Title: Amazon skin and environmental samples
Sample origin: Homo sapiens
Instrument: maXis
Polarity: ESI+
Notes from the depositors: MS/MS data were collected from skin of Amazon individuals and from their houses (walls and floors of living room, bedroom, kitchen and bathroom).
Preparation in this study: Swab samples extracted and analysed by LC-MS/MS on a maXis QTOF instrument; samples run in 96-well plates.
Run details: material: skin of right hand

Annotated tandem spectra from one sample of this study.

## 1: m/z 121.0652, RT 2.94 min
> 50 % at m/z 103.054 [C8H7+],121.064 [precursor].
20–50 % at m/z 79.016,79.055 [C6H7+],80.004,88.019,102.035,104.057.
What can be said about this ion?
Ion formula C8H9O+; adduct and structure open. Estimated probability 0.96.

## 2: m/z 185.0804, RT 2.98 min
> 50 % at m/z 170.058 [C8H10O4+•],185.081 [precursor].
20–50 % at m/z 153.055 [C8H9O3+].
5–20 % at m/z 125.060 [C7H9O2+],125.133,133.980,135.057,139.076 [C8H11O2+],143.996,145.105,154.063 [C8H10O3+•],156.039,163.112,164.069,171.061.
≤ 5 % at m/z 96.048,99.080 [C6H11O+],101.061,110.035,111.041,112.015,121.103,123.043,126.062,127.976,142.070,143.064,143.962,144.992,148.089,155.015,155.036,155.064,165.064,168.071,172.094.
Best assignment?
Ion formula C9H13O4+; adduct and structure open. Estimated probability 0.94.
Candidates for C9H12O4 [M+H]+, with the chance of each: 0.10 ubiquinol-0, COc1c(O)cc(C)c(O)c1OC | 0.04 2,3,5-trimethoxyphenol, COc1cc(O)c(OC)c(OC)c1 | 0.03 2,4,5-trimethoxyphenol, COc1cc(OC)c(OC)cc1O | 0.83 none of these

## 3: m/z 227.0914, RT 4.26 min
> 50 % at m/z 168.077 [C9H12O3+•],195.065 [C10H11O4+],227.092 [precursor].
20–50 % at m/z 152.083 [C9H12O2+•],183.100,196.069.
5–20 % at m/z 105.030,121.070,127.109,130.937,135.040,151.112,152.047 [C8H8O3+•],153.050,154.059,167.069,169.084,180.043,181.082,183.140,184.993,209.113,209.155,209.190,210.115,213.111.
≤ 5 % at m/z 199.093,202.774.
Annotation?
Likely formula C11H14O5 ([M+H]+, ion C11H15O5+). Likely class: Benzene and substituted derivatives. Estimated probability 0.99.
Candidates for C11H14O5 [M+H]+, with the chance of each: 0.46 Methyl 3,4,5-trimethoxybenzoate, COC(=O)c1cc(OC)c(OC)c(OC)c1 | 0.05 Sarracenin, COC(=O)C1=COC2OC3CC1C2C(C)O3 | 0.49 none of these
